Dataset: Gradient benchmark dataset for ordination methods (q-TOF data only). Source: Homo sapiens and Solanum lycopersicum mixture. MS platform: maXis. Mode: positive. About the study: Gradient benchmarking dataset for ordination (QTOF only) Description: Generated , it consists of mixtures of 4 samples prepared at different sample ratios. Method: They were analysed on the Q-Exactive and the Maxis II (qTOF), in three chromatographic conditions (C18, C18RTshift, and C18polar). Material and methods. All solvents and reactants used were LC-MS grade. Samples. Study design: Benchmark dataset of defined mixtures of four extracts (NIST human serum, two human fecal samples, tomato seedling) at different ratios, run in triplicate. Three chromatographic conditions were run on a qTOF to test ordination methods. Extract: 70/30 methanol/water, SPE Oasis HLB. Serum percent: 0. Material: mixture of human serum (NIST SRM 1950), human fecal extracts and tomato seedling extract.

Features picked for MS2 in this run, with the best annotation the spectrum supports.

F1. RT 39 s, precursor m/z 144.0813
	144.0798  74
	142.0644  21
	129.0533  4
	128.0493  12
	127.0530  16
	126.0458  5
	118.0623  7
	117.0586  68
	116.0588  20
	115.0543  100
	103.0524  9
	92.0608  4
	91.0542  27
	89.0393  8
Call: The ion is C10H10N+. Likely class: Indoles and derivatives. May be an in-source fragment. Estimated probability 1.00.
Assigned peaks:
  144.0798 precursor
  128.0493 C9H6N+ loss of CH4
  115.0543 C9H7+ loss of CH3N
  91.0542 C7H7+ loss of C3H3N
  89.0393 C7H5+ loss of C3H5N

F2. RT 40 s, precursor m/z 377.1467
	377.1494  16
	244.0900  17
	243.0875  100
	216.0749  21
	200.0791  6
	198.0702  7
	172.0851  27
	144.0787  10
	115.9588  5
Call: Riboflavin, Cc1cc2nc3c(=O)[nH]c(=O)nc-3n(CC(O)C(O)C(O)CO)c2cc1C; C17H20N4O6, [M+H]+. No standard was run. Likely class: Pteridines and derivatives. Estimated probability 0.91.
Assigned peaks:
  377.1494 precursor
  216.0749 C8H12N2O5+•
Ranked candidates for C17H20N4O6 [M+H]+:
  Riboflavin, Cc1cc2nc3c(=O)[nH]c(=O)nc-3n(CC(O)C(O)C(O)CO)c2cc1C (91%)
  other (9%)

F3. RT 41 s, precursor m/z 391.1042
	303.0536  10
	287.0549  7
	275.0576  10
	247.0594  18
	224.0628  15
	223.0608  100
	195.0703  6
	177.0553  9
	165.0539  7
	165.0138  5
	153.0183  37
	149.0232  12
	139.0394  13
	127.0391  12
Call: Ion C19H19O9+, likely [M+H]+ of C19H18O9; structure open. Estimated probability 0.90.
Assigned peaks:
  287.0549 C15H11O6+ loss of C4H8O3
  247.0594 C13H11O5+ loss of C6H8O4
  223.0608 C11H11O5+ loss of C8H8O4
  177.0553 C10H9O3+
  165.0539 C9H9O3+
  153.0183 C7H5O4+
  149.0232 C8H5O3+
  139.0394 C7H7O3+
  127.0391 C6H7O3+

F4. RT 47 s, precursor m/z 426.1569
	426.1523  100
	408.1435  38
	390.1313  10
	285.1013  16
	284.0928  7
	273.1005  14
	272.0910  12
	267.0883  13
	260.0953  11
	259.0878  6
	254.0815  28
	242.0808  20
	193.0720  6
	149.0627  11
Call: Not annotated.

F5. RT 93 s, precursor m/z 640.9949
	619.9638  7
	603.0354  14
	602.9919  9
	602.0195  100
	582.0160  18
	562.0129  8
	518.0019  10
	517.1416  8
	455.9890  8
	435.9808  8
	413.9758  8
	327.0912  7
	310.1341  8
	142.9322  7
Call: No annotation.

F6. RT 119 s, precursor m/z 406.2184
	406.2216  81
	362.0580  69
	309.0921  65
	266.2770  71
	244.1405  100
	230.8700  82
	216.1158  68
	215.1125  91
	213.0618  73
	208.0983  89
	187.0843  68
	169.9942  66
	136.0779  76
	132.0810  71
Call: No confident match or formula.

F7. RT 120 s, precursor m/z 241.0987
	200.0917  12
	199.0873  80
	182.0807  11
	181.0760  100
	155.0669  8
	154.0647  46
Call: Ion C14H13N2O2+, likely [M+H]+ of C14H12N2O2; structure open. Estimated probability 1.00.
Assigned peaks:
  199.0873 C12H11N2O+ loss of C2H2O
  181.0760 C12H9N2+ loss of C2H4O2
  154.0647 C11H8N+ loss of C3H5NO2

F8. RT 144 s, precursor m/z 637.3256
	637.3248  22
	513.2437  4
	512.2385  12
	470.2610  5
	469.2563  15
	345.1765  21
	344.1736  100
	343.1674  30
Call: No confident match or formula.

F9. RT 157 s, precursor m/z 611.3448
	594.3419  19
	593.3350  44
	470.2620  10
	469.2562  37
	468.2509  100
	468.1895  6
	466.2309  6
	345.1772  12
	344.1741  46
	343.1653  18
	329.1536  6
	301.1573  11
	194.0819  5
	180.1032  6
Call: Ion C33H47N4O7+, likely [M+H]+ of C33H46N4O7; structure open. Likely class: Tetrapyrroles and derivatives. Estimated probability 0.97.
Assigned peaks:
  594.3419 C33H46N4O6+•
  593.3350 C33H45N4O6+ loss of H2O
  468.2509 C26H34N3O5+ loss of C7H13NO2
  344.1741 C19H24N2O4+•
  343.1653 C19H23N2O4+
  329.1536 C23H21O2+
  301.1573 C20H19N3+•
  194.0819 C10H12NO3+
  180.1032 C10H14NO2+
Ranked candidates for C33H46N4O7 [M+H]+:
  CCC1C(C=C2NC(Cc3[nH]c(CC4NC(=O)C(C(C)O)=C4C)c(C)c3CCC(=O)O)=C(CCC(=O)O)C2C)NC(=O)C1C (6%)
  CC=C1C(O)NC(Cc2[nH]c(C=c3[nH]c(=C(O)C4NC(=O)C(C)C4CC)c(C)c3CCC(=O)O)c(CCC(=O)O)c2C)C1C (6%)
  other (88%)

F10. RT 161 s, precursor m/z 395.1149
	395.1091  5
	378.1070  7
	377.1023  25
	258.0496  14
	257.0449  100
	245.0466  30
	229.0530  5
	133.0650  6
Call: Ion C22H19O7+, likely [M+H]+ of C22H18O7; structure open. Estimated probability 0.99.
Assigned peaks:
  395.1091 precursor
  377.1023 C22H17O6+ loss of H2O
  257.0449 C14H9O5+ loss of C8H10O2
  133.0650 C9H9O+

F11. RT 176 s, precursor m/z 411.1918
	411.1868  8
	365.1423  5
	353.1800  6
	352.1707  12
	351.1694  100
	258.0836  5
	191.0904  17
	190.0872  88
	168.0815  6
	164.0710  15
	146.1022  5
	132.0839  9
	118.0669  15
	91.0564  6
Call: Ion C23H27N2O5+, likely [M+H]+ of C23H26N2O5; structure open. Estimated probability 0.97.
Assigned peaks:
  351.1694 C21H23N2O3+ loss of C2H4O2
  190.0872 C11H12NO2+
  168.0815 C12H10N+
  164.0710 C9H10NO2+
Ranked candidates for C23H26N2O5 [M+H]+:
  COC(=O)C(CCc1ccccc1)NC1CCc2ccccc2N(CC(=O)O)C1=O (in silico) (13%)
  O=C(O)CN1C(=O)C(NC(CCCc2ccccc2)C(=O)O)CCc2ccccc21 (in silico) (4%)
  other (83%)

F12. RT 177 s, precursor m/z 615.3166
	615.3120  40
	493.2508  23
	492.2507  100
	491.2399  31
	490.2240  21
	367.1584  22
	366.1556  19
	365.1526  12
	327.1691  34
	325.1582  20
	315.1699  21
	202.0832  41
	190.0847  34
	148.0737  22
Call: Ion C33H44N4NaO6+, likely [M+Na]+ of C33H44N4O6; structure open. Likely class: Tetrapyrroles and derivatives. Estimated probability 0.96.
Assigned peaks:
  615.3120 precursor
  493.2508 C32H33N2O3+ loss of CH11N2NaO3
  491.2399 C28H36NaO6+ loss of C5H8N4
  490.2240 C29H32NO6+ loss of C4H12N3Na
  367.1584 C14H24N4NaO6+
  365.1526 C24H22NaO2+
  190.0847 C9H13NNaO2+
  148.0737 C7H11NNaO+
Ranked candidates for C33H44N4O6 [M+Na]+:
  Urobilinogen, CCC1=C(C)C(Cc2[nH]c(Cc3[nH]c(CC4NC(=O)C(C)=C4CC)c(C)c3CCC(=O)O)c(CCC(=O)O)c2C)NC1=O (52%)
  CCC1=C(C)C(Cc2[nH]c(Cc3[nH]c(CC4NC(=O)C(CC)=C4C)c(C)c3CCC(=O)O)c(CCC(=O)O)c2C)NC1=O (7%)
  other (41%)

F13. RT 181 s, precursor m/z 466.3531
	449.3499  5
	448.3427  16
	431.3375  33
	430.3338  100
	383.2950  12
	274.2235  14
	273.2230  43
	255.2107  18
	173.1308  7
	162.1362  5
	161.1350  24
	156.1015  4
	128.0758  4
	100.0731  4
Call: Ion C27H48NO5+, likely [M+H]+ of C27H47NO5; structure open. Likely class: Steroids and steroid derivatives. Estimated probability 0.95.
Assigned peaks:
  448.3427 C27H46NO4+ loss of H2O
  430.3338 C27H44NO3+ loss of 2 H2O
  383.2950 C26H39O2+ loss of CH9NO3
  273.2230 C19H29O+ loss of C8H19NO4
  255.2107 C19H27+
  156.1015 C8H14NO2+

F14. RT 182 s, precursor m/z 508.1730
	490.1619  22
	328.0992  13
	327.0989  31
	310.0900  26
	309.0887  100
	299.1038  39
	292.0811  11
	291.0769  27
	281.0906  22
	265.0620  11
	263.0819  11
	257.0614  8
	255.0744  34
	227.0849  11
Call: Ion C26H26N3O8+, likely [M+H]+ of C26H25N3O8; structure open. Estimated probability 0.95.
Assigned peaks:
  490.1619 C26H24N3O7+ loss of H2O
  328.0992 C21H14NO3+ loss of C5H12N2O5
  327.0989 C17H15N2O5+ loss of C9H11NO3
  309.0887 C17H13N2O4+ loss of C9H13NO4
  299.1038 C16H15N2O4+
  291.0769 C17H11N2O3+
  281.0906 C13H15NO6+•
  265.0620 C15H9N2O3+
  263.0819 C16H11N2O2+
  255.0744 C11H13NO6+•
  227.0849 C18H11+

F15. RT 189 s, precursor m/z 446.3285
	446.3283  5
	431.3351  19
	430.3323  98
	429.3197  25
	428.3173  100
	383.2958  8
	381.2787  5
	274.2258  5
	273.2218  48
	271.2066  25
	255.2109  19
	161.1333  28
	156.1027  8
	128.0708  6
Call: The ion is C27H44NO4+. Likely class: Steroids and steroid derivatives. Estimated probability 1.00.
Assigned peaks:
  446.3283 precursor
  428.3173 C27H42NO3+ loss of H2O
  383.2958 C26H39O2+ loss of CH5NO2
  381.2787 C26H37O2+ loss of CH7NO2
  273.2218 C19H29O+ loss of C8H15NO3
  271.2066 C19H27O+ loss of C8H17NO3
  255.2109 C19H27+ loss of C8H17NO4
  161.1333 C12H17+
  156.1027 C8H14NO2+
  128.0708 C6H10NO2+

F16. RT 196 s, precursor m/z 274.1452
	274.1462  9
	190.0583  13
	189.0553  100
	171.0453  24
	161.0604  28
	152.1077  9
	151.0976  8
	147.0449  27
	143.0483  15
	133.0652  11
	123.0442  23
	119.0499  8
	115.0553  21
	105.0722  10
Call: The ion is C16H20NO3+. Estimated probability 1.00.
Assigned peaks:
  189.0553 C11H9O3+ loss of C5H11N
  171.0453 C11H7O2+ loss of C5H13NO
  161.0604 C10H9O2+ loss of C6H11NO
  152.1077 C9H14NO+ loss of C7H6O2
  147.0449 C9H7O2+ loss of C7H13NO
  133.0652 C9H9O+ loss of C7H11NO2
  123.0442 C7H7O2+ loss of C9H13NO
  119.0499 C8H7O+ loss of C8H13NO2
  115.0553 C9H7+ loss of C7H13NO3

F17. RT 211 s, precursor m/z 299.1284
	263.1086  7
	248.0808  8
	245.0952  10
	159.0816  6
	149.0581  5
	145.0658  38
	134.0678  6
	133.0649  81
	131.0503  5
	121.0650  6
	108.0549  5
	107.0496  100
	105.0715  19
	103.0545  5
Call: Tentative: Enterolactone (C18H18O4, [M+H]+), O=C1OCC(Cc2cccc(O)c2)C1Cc1cccc(O)c1, or a close isomer. (Lignans, neolignans and related compounds / Furanoid lignans).
Assigned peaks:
  263.1086 C18H15O2+ loss of 2 H2O
  245.0952 C18H13O+ loss of 3 H2O
  159.0816 C11H11O+ loss of C7H8O3
  145.0658 C10H9O+ loss of C8H10O3
  133.0649 C9H9O+ loss of C9H10O3
  131.0503 C9H7O+ loss of C9H12O3
  121.0650 C8H9O+ loss of C10H10O3
  107.0496 C7H7O+ loss of C11H12O3

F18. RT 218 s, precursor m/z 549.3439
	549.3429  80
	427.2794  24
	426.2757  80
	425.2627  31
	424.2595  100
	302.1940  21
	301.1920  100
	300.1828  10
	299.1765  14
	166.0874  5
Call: Ion C32H45N4O4+, likely [M+H]+ of C32H44N4O4; structure open. Likely class: Tetrapyrroles and derivatives. Estimated probability 0.96.
Assigned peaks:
  549.3429 precursor
  426.2757 C25H36N3O3+ loss of C7H9NO
  424.2595 C25H34N3O3+ loss of C7H11NO
  301.1920 C18H25N2O2+
  300.1828 C18H24N2O2+•
  299.1765 C18H23N2O2+
  166.0874 C9H12NO2+

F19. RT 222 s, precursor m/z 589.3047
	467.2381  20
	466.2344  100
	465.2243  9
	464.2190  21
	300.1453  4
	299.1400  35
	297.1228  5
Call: Ion C33H41N4O6+, likely [M+H]+ of C33H40N4O6; structure open. Likely class: Tetrapyrroles and derivatives. Estimated probability 0.99.
Assigned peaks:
  466.2344 C26H32N3O5+ loss of C7H9NO
  464.2190 C26H30N3O5+ loss of C7H11NO
  299.1400 C17H19N2O3+
  297.1228 C17H17N2O3+
Ranked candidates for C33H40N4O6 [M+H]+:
  CC=C1C(=CC2=NC(=Cc3[nH]c(CC4NC(=O)C(CC)=C4C)c(C)c3CCC(=O)O)C(CCC(=O)O)=C2C)NC(=O)C1C (in silico) (12%)
  other (88%)

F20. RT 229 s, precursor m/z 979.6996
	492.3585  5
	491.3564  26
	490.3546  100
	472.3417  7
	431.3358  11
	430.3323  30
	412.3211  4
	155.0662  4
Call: The ion is C58H95N2O10+. Likely class: Steroids and steroid derivatives. Estimated probability 0.94.
Assigned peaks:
  490.3546 C29H48NO5+
  472.3417 C29H46NO4+
  430.3323 C27H44NO3+
  412.3211 C27H42NO2+
  155.0662 C3H11N2O5+

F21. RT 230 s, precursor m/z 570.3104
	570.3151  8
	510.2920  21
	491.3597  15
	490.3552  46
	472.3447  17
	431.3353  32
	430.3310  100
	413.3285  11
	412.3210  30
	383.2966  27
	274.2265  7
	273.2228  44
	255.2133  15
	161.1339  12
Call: Ion C29H48NO8S+, likely [M+H]+ of C29H47NO8S; structure open. Likely class: Steroids and steroid derivatives. Estimated probability 0.95.
Assigned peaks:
  570.3151 precursor
  510.2920 C27H44NO6S+ loss of C2H4O2
  490.3552 C29H48NO5+ loss of SO3
  472.3447 C29H46NO4+ loss of H2O4S
  430.3310 C27H44NO3+ loss of C2H4O5S
  413.3285 C24H45O5+ loss of C5H3NO3S
  412.3210 C27H42NO2+ loss of C2H6O6S
  273.2228 C19H29O+
  255.2133 C16H31S+

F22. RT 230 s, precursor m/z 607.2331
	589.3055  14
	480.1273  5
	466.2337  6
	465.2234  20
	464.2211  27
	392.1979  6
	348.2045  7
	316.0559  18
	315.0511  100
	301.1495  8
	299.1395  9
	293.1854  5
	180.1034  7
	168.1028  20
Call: Unassigned.

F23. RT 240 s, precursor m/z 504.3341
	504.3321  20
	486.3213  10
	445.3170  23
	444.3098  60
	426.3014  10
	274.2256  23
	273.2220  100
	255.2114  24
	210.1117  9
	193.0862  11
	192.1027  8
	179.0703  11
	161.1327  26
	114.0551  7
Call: Ion C29H46NO6+, likely [M+H]+ of C29H45NO6; structure open. Likely class: Steroids and steroid derivatives. Estimated probability 0.96.
Assigned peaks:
  504.3321 precursor
  486.3213 C29H44NO5+ loss of H2O
  445.3170 C27H43NO4+•
  444.3098 C27H42NO4+ loss of C2H4O2
  426.3014 C27H40NO3+ loss of C2H6O3
  273.2220 C19H29O+
  255.2114 C19H27+
  210.1117 C11H16NO3+
  193.0862 C11H13O3+
  192.1027 C11H14NO2+
  179.0703 C10H11O3+
  161.1327 C12H17+
  114.0551 C5H8NO2+
Ranked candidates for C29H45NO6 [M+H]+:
  CC(=O)OC1CC(C(=O)O)CNC12OC1CC3C4CCC5CC(O)CCC5(C)C4CCC3(C)C1C2C (in silico) (11%)
  other (89%)

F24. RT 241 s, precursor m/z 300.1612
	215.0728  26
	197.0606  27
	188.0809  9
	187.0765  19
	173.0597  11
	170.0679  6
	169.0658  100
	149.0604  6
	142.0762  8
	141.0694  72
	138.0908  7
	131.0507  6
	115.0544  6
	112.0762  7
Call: The ion is C18H22NO3+. Estimated probability 1.00.
Assigned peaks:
  197.0606 C13H9O2+ loss of C5H13NO
  187.0765 C12H11O2+ loss of C6H11NO
  173.0597 C11H9O2+ loss of C7H13NO
  169.0658 C12H9O+ loss of C6H13NO2
  149.0604 C9H9O2+ loss of C9H13NO
  141.0694 C11H9+ loss of C7H13NO3
  138.0908 C8H12NO+ loss of C10H10O2
  115.0544 C9H7+ loss of C9H15NO3
  112.0762 C6H10NO+ loss of C12H12O2

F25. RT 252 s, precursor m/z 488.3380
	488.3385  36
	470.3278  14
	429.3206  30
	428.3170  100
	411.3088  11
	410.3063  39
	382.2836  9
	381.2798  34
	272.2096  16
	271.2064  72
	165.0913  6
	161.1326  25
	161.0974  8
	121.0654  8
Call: Ion C29H46NO5+, likely [M+H]+ of C29H45NO5; structure open. Likely class: Steroids and steroid derivatives. Estimated probability 0.97.
Assigned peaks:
  488.3385 precursor
  470.3278 C29H44NO4+ loss of H2O
  428.3170 C27H42NO3+ loss of C2H4O2
  410.3063 C27H40NO2+ loss of C2H6O3
  381.2798 C26H37O2+ loss of C3H9NO3
  271.2064 C19H27O+
  165.0913 C10H13O2+
  161.1326 C12H17+
  121.0654 C8H9O+

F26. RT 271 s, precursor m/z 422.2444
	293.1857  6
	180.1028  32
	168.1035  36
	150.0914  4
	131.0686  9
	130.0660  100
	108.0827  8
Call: Ion C25H32N3O3+, likely [M+H]+ of C25H31N3O3; structure open. Estimated probability 0.90.
Assigned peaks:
  293.1857 C16H25N2O3+ loss of C9H7N
  180.1028 C10H14NO2+
  150.0914 C9H12NO+
  130.0660 C9H8N+

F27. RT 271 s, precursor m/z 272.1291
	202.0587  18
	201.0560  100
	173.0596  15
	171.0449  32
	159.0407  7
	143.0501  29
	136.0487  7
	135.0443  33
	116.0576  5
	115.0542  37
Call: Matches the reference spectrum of Piperyline. Formula C16H17NO3, ion [M+H]+, structure O=C(C=CC=Cc1ccc2c(c1)OCO2)N1CCCC1. A positional isomer or stereoisomer could give the same spectrum. Compound class: Organoheterocyclic compounds / Benzodioxoles.
Assigned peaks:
  201.0560 C12H9O3+ loss of C4H9N
  173.0596 C11H9O2+ loss of C5H9NO
  171.0449 C11H7O2+ loss of C5H11NO
  143.0501 C10H7O+ loss of C6H11NO2
  135.0443 C8H7O2+ loss of C8H11NO
  115.0542 C9H7+ loss of C7H11NO3

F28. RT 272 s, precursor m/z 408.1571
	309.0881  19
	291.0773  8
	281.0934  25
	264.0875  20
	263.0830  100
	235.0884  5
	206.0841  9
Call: Ion C22H22N3O5+, likely [M+H]+ of C22H21N3O5; structure open. Estimated probability 0.93.
Assigned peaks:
  309.0881 C17H13N2O4+ loss of C5H9NO
  291.0773 C17H11N2O3+ loss of C5H11NO2
  281.0934 C16H13N2O3+ loss of C6H9NO2
  263.0830 C16H11N2O2+ loss of C6H11NO3
Ranked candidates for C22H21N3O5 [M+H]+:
  CC(C)C(NC(=O)c1cc2c([nH]c3ccccc32)c(-c2ccc(CO)o2)n1)C(=O)O (in silico) (23%)
  other (77%)

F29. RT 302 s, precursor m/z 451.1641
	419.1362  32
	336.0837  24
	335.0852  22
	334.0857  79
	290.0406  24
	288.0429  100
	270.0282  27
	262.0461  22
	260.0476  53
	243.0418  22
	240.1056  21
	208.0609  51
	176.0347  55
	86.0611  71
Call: Ion C22H28ClN2O6+, likely [M+H]+ of C22H27ClN2O6; structure open. Estimated probability 0.98.
Assigned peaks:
  419.1362 C21H24ClN2O5+ loss of CH4O
  335.0852 C21H16ClO2+ loss of CH12N2O4
  334.0857 C17H17ClNO4+ loss of C5H11NO2
  288.0429 C15H11ClNO3+ loss of C7H17NO3
  270.0282 C12H11ClO5+•
  262.0461 C13H10O6+•
  260.0476 C14H11ClNO2+ loss of C8H17NO4
  208.0609 C10H10NO4+
  176.0347 C9H6NO3+
  86.0611 C4H8NO+
Ranked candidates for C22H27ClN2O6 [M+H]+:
  N-acetylamlodipine, CCOC(=O)C1=C(COCCNC(C)=O)NC(C)=C(C(=O)OC)C1c1ccccc1Cl (53%)
  other (47%)

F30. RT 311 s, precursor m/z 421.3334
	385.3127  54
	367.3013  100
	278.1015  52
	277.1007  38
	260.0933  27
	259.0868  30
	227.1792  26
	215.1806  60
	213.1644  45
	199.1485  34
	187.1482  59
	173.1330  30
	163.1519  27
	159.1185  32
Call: The ion is C26H45O4+. Likely class: Steroids and steroid derivatives. Estimated probability 0.97.
Assigned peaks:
  385.3127 C26H41O2+ loss of 2 H2O
  367.3013 C26H39O+ loss of 3 H2O
  227.1792 C17H23+ loss of C9H22O4
  215.1806 C16H23+
  213.1644 C16H21+
  199.1485 C15H19+
  187.1482 C14H19+
  173.1330 C13H17+
Ranked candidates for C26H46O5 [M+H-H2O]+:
  CC(CCC(O)CCO)C1CCC2C3C(O)CC4CC(O)CCC4(C)C3CC(O)C12C (23%)
  other (77%)
